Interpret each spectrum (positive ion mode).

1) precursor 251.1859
strong | 59.0500 [C3H7O+] / 98.9848
medium | 101.0967 [C6H13O+] / 117.0915 [C6H13O2+] / 159.0419 / 97.0072 / 153.0701 / 89.0603 [C4H9O2+]
weak | 57.0344 [C3H5O+] / 233.0367 / 95.0497 [C6H7O+] / 83.0863 [C6H11+] / 177.1484 / 233.1538 / 171.7887 / 61.0656 / 57.0707 / 110.8980 / 177.0553 / 218.9784 / 128.9577 / 97.9613 / 50.0213
Best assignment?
Likely formula C12H26O5 ([M+H]+, ion C12H27O5+). Observed at 4 s. Energy setting: 27.5.
Candidates for C12H26O5 [M+H]+, with the chance of each: Tetrapropylene glycol, CC(O)COC(C)COC(C)COC(C)CO (0.31); 1-[2-[2-(2-hydroxypropoxy)propoxy]propoxy]propan-2-ol, CC(O)COCC(C)OCC(C)OCC(C)O (0.06); 3-[3-[3-(3-hydroxypropoxy)propoxy]propoxy]propan-1-ol, OCCCOCCCOCCCOCCCO (0.05); CC(O)COC(C)COCC(C)OCC(C)O (0.03); something else (0.55)

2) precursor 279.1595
strong | 149.0237 [C8H5O3+]
medium | 57.0708 [C4H9+] / 209.0813 [C11H13O4+ (loss of C5H10)] / 191.0707 [C11H11O3+ (loss of C5H12O)] / 80.9485
weak | 167.0346 [C8H7O4+] / 97.0072 / 164.9207 / 87.0447
Best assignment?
Likely formula C16H22O4 ([M+H]+, ion C16H23O4+). Observed at 22 s. Energy setting: 27.5.
Candidates for C16H22O4 [M+H]+, with the chance of each: 2-O-pentan-2-yl 1-O-propyl benzene-1,2-dicarboxylate, CCCOC(=O)c1ccccc1C(=O)OC(C)CCC (0.06); Dibutyl phthalate, CCCCOC(=O)c1ccccc1C(=O)OCCCC (0.04); Diisobutyl phthalate, CC(C)COC(=O)c1ccccc1C(=O)OCC(C)C (0.03); something else (0.87)

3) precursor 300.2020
strong | 89.0604 [C4H9O2+] / 133.0863 [C6H13O3+]
medium | 164.9210 / 58.0660 / 283.1758 [C12H27O7+ (loss of NH3)] / 177.1126 / 140.1437 / 218.1392 [C10H20NO4+ (loss of C2H10O3)] / 149.1175 [C7H17O3+] / 107.0709 [C4H11O3+]
weak | 195.1235 [C8H19O5+] / 263.7340 / 159.0826 / 283.2636 / 239.1494 / 87.0447 / 114.0555 / 69.0706 / 144.0659 / 97.0064 / 87.0811 / 151.0968 / 232.9085 / 121.1227
Identity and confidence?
Composition C12H30NO7+; not identified further. Observed at 54 s. Energy setting: 27.5.

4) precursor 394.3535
strong | 195.1232 [C8H19O5+] / 89.0605 / 133.0861 / 97.0075
medium | 90.9772 / 164.9208 / 248.0947 / 179.0108 / 191.8830 / 87.0811 [C5H11O+] / 61.0215
Identity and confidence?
Likely formula C21H44O5 ([M+NH4]+, ion C21H48NO5+). Observed at 28 s. Energy setting: 27.5.
Candidates for C21H44O5 [M+NH4]+, with the chance of each: 2-[2-[2-(2-tridecoxyethoxy)ethoxy]ethoxy]ethanol, CCCCCCCCCCCCCOCCOCCOCCOCCO (0.13); 2-[2-[2-(2-tridecan-7-yloxyethoxy)ethoxy]ethoxy]ethanol, CCCCCCC(CCCCCC)OCCOCCOCCOCCO (0.06); CCCCCCCCCCCC(C)OCCOCCOCCOCCO (in silico) (0.04); something else (0.77)

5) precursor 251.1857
strong | 59.0500 [C3H7O+] / 98.9848
medium | 101.0967 [C6H13O+] / 117.0915 [C6H13O2+] / 89.0603 [C4H9O2+] / 97.0073 / 57.0343 [C3H5O+]
weak | 153.0702 / 159.0422 / 233.0366 / 195.1150 / 83.0863 [C6H11+] / 95.0497 [C6H7O+] / 133.0862 [C6H13O3+] / 233.1540 / 53.0030 / 80.9485 / 123.0812 / 173.1329 / 150.9806 / 140.1497 / 57.0708 / 75.0449 / 167.1399 / 99.0812 / 54.9651 / 51.0792
Identity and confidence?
Likely formula C12H26O5 ([M+H]+, ion C12H27O5+). Observed at 36 s. Energy setting: 27.5.
Candidates for C12H26O5 [M+H]+, with the chance of each: Tetrapropylene glycol, CC(O)COC(C)COC(C)COC(C)CO (0.31); 1-[2-[2-(2-hydroxypropoxy)propoxy]propoxy]propan-2-ol, CC(O)COCC(C)OCC(C)OCC(C)O (0.06); 3-[3-[3-(3-hydroxypropoxy)propoxy]propoxy]propan-1-ol, OCCCOCCCOCCCOCCCO (0.05); CC(O)COC(C)COCC(C)OCC(C)O (0.03); something else (0.55)

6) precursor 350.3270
strong | 151.0968 [C6H15O4+] / 89.0603 / 164.9209 / 90.9773
medium | 97.0083 / 71.0863 [C5H11+] / 57.0707 [C4H9+] / 133.0864 / 343.2321 / 85.1018 [C6H13+] / 222.8801 / 128.9539 / 52.0383
Identity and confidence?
Likely formula C19H40O4 ([M+NH4]+, ion C19H44NO4+). Observed at 29 s. Energy setting: 27.5.
Candidates for C19H40O4 [M+NH4]+, with the chance of each: 2-[2-(2-tridecoxyethoxy)ethoxy]ethanol, CCCCCCCCCCCCCOCCOCCOCCO (0.49); 2-[2-(2-tridecan-2-yloxyethoxy)ethoxy]ethanol, CCCCCCCCCCCC(C)OCCOCCOCCO (0.05); something else (0.46)

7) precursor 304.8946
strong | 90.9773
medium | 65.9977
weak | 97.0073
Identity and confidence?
No confident match or formula. Observed at 13 s. Energy setting: 27.5.

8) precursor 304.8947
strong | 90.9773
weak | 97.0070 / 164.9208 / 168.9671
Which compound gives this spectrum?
Unknown. Observed at 23 s. Energy setting: 27.5.

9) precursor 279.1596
strong | 149.0236 [C8H5O3+]
medium | 57.0708 [C4H9+] / 80.9486 / 209.0812 [C11H13O4+ (loss of C5H10)] / 191.0706 [C11H11O3+ (loss of C5H12O)]
weak | 167.0343 [C8H7O4+] / 97.0074 / 219.0573 / 164.9211
What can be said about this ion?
Likely formula C16H22O4 ([M+H]+, ion C16H23O4+). Observed at 12 s. Energy setting: 27.5.
Candidates for C16H22O4 [M+H]+, with the chance of each: 2-O-pentan-2-yl 1-O-propyl benzene-1,2-dicarboxylate, CCCOC(=O)c1ccccc1C(=O)OC(C)CCC (0.06); Dibutyl phthalate, CCCCOC(=O)c1ccccc1C(=O)OCCCC (0.04); Diisobutyl phthalate, CC(C)COC(=O)c1ccccc1C(=O)OCC(C)C (0.03); something else (0.87)

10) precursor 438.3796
strong | 133.0863 / 89.0604 / 239.1494 [C10H23O6+]
medium | 66.0334 / 80.9486 / 66.0354 / 97.0076 / 177.1125 / 151.0968 [C6H15O4+] / 322.8252 / 57.0707 [C4H9+]
weak | 149.1174 [C7H17O3+] / 71.0862 [C5H11+] / 82.9455 / 183.1752 [C12H23O+] / 69.0707 [C5H9+] / 227.2009 [C14H27O2+] / 250.0530 / 99.1218 / 218.1650 / 100.0888 / 59.0796
Which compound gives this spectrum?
Composition C23H52NO6+; not identified further. Likely class: Organooxygen compounds. Observed at 64 s. Energy setting: 27.5.

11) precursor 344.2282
strong | 89.0604 [C4H9O2+ from *CCOCCO] / 133.0863 [C6H13O3+ from *CCOCCOCCO]
medium | 177.1127 [C8H17O4+ from *CCOCCOCCOCCO] / 327.2018 [C14H31O8+ (loss of NH3)] / 149.1176 [C7H17O3+] / 327.0781 / 87.0448 [C4H7O2+]
weak | 107.0707 [C4H11O3+ from *OCCOCCO] / 131.0706 [C6H11O3+] / 97.0071 / 103.0759 [C5H11O2+] / 283.1756 [C12H27O7+ from *OCCOCCOCCOCCOCCOCCO] / 115.0567 / 175.0968 [C8H15O4+] / 203.1088 / 239.1494 / 80.9485 / 69.0707 / 159.0828 / 121.1229 / 59.0501 / 130.0863 / 87.0811 / 90.9772 / 311.2286
What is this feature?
[M+NH4]+ of C14H30O8: heptaethylene glycol, OCCOCCOCCOCCOCCOCCOCCO. Observed at 54 s. Energy setting: 27.5.
Candidates for C14H30O8 [M+NH4]+, with the chance of each: heptaethylene glycol, OCCOCCOCCOCCOCCOCCOCCO (0.93); something else (0.07)

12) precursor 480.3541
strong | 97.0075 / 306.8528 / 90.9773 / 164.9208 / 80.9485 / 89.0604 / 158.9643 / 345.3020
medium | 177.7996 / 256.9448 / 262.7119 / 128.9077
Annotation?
Unassigned. Observed at 42 s. Energy setting: 27.5.

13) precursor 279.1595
strong | 149.0237 [C8H5O3+]
medium | 209.0813 [C11H13O4+ (loss of C5H10)] / 57.0708 [C4H9+] / 80.9486 / 191.0707 [C11H11O3+ (loss of C5H12O)]
weak | 167.0342 / 164.9209 / 97.0073 / 219.0575 / 90.9774
Best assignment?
Likely formula C16H22O4 ([M+H]+, ion C16H23O4+). Observed at 33 s. Energy setting: 27.5.
Candidates for C16H22O4 [M+H]+, with the chance of each: 2-O-pentan-2-yl 1-O-propyl benzene-1,2-dicarboxylate, CCCOC(=O)c1ccccc1C(=O)OC(C)CCC (0.06); Dibutyl phthalate, CCCCOC(=O)c1ccccc1C(=O)OCCCC (0.04); Diisobutyl phthalate, CC(C)COC(=O)c1ccccc1C(=O)OCC(C)C (0.03); something else (0.87)

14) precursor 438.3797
strong | 133.0862 / 89.0603 / 164.9210 / 239.1496 [C10H23O6+]
medium | 97.0078 / 90.9773 / 107.0708 [C4H11O3+] / 80.9485 / 177.1130 / 158.9649 / 377.0258 / 98.9195 / 166.9172 / 254.2026 / 288.8219 / 255.2967 / 79.0184 [C5H3O+] / 115.0655
Identity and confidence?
Likely formula C23H48O6 ([M+NH4]+, ion C23H52NO6+). Observed at 26 s. Energy setting: 27.5.
Candidates for C23H48O6 [M+NH4]+, with the chance of each: 2-[2-[2-[2-(2-tridecoxyethoxy)ethoxy]ethoxy]ethoxy]ethanol, CCCCCCCCCCCCCOCCOCCOCCOCCOCCO (0.31); CCCCCCCCCCCC(C)OCCOCCOCCOCCOCCO (in silico) (0.05); something else (0.64)

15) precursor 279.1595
strong | 149.0237 [C8H5O3+]
medium | 209.0811 [C11H13O4+ (loss of C5H10)] / 57.0708 [C4H9+] / 191.0707 [C11H11O3+ (loss of C5H12O)]
weak | 167.0342 [C8H7O4+] / 80.9487 / 97.0074 / 151.1123
What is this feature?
Likely formula C16H22O4 ([M+H]+, ion C16H23O4+). Observed at 65 s. Energy setting: 27.5.
Candidates for C16H22O4 [M+H]+, with the chance of each: 2-O-pentan-2-yl 1-O-propyl benzene-1,2-dicarboxylate, CCCOC(=O)c1ccccc1C(=O)OC(C)CCC (0.06); Dibutyl phthalate, CCCCOC(=O)c1ccccc1C(=O)OCCCC (0.04); Diisobutyl phthalate, CC(C)COC(=O)c1ccccc1C(=O)OCC(C)C (0.03); something else (0.87)

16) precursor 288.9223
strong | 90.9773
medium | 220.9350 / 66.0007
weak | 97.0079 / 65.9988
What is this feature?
No annotation. Observed at 24 s. Energy setting: 27.5.

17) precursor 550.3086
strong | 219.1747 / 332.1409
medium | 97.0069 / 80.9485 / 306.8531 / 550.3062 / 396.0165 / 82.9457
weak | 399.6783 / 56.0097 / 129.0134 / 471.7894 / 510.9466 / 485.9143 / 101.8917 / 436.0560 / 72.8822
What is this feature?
No annotation. Observed at 62 s. Energy setting: 27.5.

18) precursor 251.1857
strong | 59.0500 [C3H7O+] / 98.9847
medium | 101.0966 [C6H13O+] / 117.0914 [C6H13O2+] / 159.0420 / 153.0702 / 89.0603 [C4H9O2+]
weak | 57.0344 [C3H5O+] / 233.0366 / 83.0862 [C6H11+] / 97.0088 / 95.0497 [C6H7O+] / 97.0059 / 57.0706 [C4H9+] / 99.0810 [C6H11O+] / 174.9929 / 121.1010 / 53.0395 / 61.0657 / 184.7752 / 177.1487 / 95.0861 / 177.1274 / 251.1845 [C12H27O5+ precursor] / 75.0447 / 56.0868 / 123.0808 / 51.9950 / 54.0758
What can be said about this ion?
Likely formula C12H26O5 ([M+H]+, ion C12H27O5+). Likely class: Organooxygen compounds. Observed at 15 s. Energy setting: 27.5.
Candidates for C12H26O5 [M+H]+, with the chance of each: Tetrapropylene glycol, CC(O)COC(C)COC(C)COC(C)CO (0.31); 1-[2-[2-(2-hydroxypropoxy)propoxy]propoxy]propan-2-ol, CC(O)COCC(C)OCC(C)OCC(C)O (0.06); 3-[3-[3-(3-hydroxypropoxy)propoxy]propoxy]propan-1-ol, OCCCOCCCOCCCOCCCO (0.05); CC(O)COC(C)COCC(C)OCC(C)O (0.03); something else (0.55)

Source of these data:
Organism: Homo sapiens
Acquired on: Thermo Q Exactive Orbitrap
This injection: strain: TERT-hWA; method: hexane phase; reversed phase C18; positive mode; extract: hexane phase; treatment: adipogenic differentiation cocktail; material: Adipocyte spheroids; time: day 6
Data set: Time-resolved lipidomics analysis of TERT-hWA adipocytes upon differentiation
